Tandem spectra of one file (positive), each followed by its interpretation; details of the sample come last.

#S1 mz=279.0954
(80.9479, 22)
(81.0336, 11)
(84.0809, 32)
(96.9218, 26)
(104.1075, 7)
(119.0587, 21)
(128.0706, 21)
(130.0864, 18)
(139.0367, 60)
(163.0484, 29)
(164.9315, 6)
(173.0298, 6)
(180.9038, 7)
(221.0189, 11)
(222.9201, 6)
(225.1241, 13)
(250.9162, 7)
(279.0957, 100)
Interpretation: Likely formula C11H16N2O5 ([M+Na]+, ion C11H16N2NaO5+). Estimated probability 0.97. It comes off at 0.3 min.
Possible structures for C11H16N2O5 [M+Na]+ (probability): edoxudine, CCc1cn(C2CC(O)C(CO)O2)c(=O)[nH]c1=O, p=24%; 3-Methyl-thymidine, Cc1cn(C2CC(O)C(CO)O2)c(=O)n(C)c1=O, p=11%; O=C1NC2OCCC2=CN1C1CC(O)C(CO)O1, p=3%; CCc1cc(=O)[nH]c(=O)n1C1CC(O)C(CO)O1, p=3%; other, p=59%
Assigned peaks: m/z 279.0957 C11H16N2NaO5+ precursor; m/z 163.0484 C6H8N2NaO2+; m/z 139.0367 C5H8NaO3+; m/z 130.0864 C6H12NO2+; m/z 128.0706 C6H10NO2+; m/z 119.0587 C5H8N2Na+; m/z 104.1075 C5H14NO+; m/z 84.0809 C5H10N+; m/z 81.0336 C5H5O+

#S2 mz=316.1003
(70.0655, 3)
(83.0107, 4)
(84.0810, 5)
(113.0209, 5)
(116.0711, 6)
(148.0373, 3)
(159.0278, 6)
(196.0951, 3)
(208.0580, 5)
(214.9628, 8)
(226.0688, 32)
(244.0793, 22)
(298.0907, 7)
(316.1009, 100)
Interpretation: Formula C11H19NO8, ion [M+Na]+. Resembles N-Acetylmuramic Acid (CC(=O)NC1C(O)OC(CO)C(O)C1OC(C)C(=O)O) but not peak for peak; possibly an isomer. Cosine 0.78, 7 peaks. It comes off at 0.4 min.
Assigned peaks: m/z 316.1009 C11H19NNaO8+ precursor; m/z 298.0907 C11H17NNaO7+; m/z 244.0793 C8H15NNaO6+; m/z 226.0688 C8H13NNaO5+; m/z 208.0580 C8H11NNaO4+; m/z 148.0373 C6H7NNaO2+; m/z 113.0209 C3H6NaO3+; m/z 83.0107 C2H4NaO2+

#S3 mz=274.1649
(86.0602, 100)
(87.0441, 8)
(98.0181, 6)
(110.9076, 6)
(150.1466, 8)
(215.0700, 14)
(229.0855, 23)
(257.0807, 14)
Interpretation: Likely formula C13H23NO5 ([M+H]+, ion C13H24NO5+). Estimated probability 0.96. It comes off at 3.0 min.
Possible structures for C13H23NO5 [M+H]+ (probability): 9-(3-carboxypropylamino)-9-oxononanoic acid, O=C(O)CCCCCCCC(=O)NCCCC(=O)O (in silico), p=22%; other, p=78%
Assigned peaks: m/z 87.0441 C4H7O2+; m/z 86.0602 C4H8NO+

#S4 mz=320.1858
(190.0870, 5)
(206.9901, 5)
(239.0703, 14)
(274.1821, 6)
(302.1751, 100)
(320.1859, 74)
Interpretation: Composition C18H26NO4+; not identified further. Estimated probability 1.00. It comes off at 3.3 min.
Assigned peaks: m/z 320.1859 C18H26NO4+ precursor; m/z 302.1751 C18H24NO3+; m/z 190.0870 C11H12NO2+

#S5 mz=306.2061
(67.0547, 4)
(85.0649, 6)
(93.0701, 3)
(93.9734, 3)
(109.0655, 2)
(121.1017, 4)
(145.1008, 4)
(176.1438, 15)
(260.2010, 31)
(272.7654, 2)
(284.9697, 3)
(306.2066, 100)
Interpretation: Likely formula C18H27NO3 ([M+H]+, ion C18H28NO3+). Estimated probability 0.82. It comes off at 3.4 min.
Assigned peaks: m/z 306.2066 C18H28NO3+ precursor; m/z 260.2010 C17H26NO+; m/z 176.1438 C12H18N+; m/z 145.1008 C11H13+; m/z 121.1017 C9H13+; m/z 109.0655 C7H9O+; m/z 93.0701 C7H9+; m/z 85.0649 C5H9O+; m/z 67.0547 C5H7+

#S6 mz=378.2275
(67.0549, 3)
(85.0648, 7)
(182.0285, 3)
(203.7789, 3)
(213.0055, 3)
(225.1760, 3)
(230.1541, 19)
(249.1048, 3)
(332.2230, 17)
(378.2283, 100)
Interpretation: Composition C21H32NO5+; not identified further. Estimated probability 0.99. It comes off at 3.4 min.
Assigned peaks: m/z 378.2283 C21H32NO5+ precursor; m/z 332.2230 C20H30NO3+; m/z 230.1541 C15H20NO+; m/z 85.0648 C5H9O+; m/z 67.0549 C5H7+

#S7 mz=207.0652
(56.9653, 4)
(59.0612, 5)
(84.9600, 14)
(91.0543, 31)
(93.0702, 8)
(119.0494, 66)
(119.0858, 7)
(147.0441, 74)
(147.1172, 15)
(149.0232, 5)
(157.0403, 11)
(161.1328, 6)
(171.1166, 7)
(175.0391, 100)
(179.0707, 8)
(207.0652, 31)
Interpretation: Neutral formula C11H12O5 ([M+H-H2O]+); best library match Sinapic acid, SMILES COc1cc(C=CC(=O)O)cc(OC)c1O. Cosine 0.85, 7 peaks. It comes off at 3.9 min.
Assigned peaks: m/z 207.0652 C11H11O4+ precursor; m/z 179.0707 C10H11O3+; m/z 175.0391 C10H7O3+; m/z 149.0232 C8H5O3+; m/z 147.0441 C9H7O2+ coumaroyl acylium; m/z 119.0494 C8H7O+; m/z 91.0543 C7H7+ benzyl/tropylium

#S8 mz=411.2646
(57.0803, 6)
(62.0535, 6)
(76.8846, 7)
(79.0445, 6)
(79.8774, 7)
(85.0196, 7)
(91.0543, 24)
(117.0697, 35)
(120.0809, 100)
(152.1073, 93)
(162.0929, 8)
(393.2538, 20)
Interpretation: Likely formula C25H34N2O3 ([M+H]+, ion C25H35N2O3+). Estimated probability 0.99. It comes off at 5.5 min.
Possible structures for C25H34N2O3 [M+H]+ (probability): CCCCCCC(=O)NC(Cc1ccccc1)C(=O)NC(CO)Cc1ccccc1 (in silico), p=18%; other, p=82%
Assigned peaks: m/z 393.2538 C25H33N2O2+; m/z 152.1073 C9H14NO+; m/z 120.0809 C8H10N+; m/z 117.0697 C9H9+; m/z 91.0543 C7H7+

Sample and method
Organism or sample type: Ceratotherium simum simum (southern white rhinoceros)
Acquired on: Q Exactive
Method: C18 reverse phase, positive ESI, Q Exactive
Latitude and longitude as deposited: 32.88 N, 117.23 W
Setting: zoo
Health: healthy
Material: feces
Extract: methanol-water (1:1)
Sex: female
Study: SD Zoo - Rhino fecal samples 2019
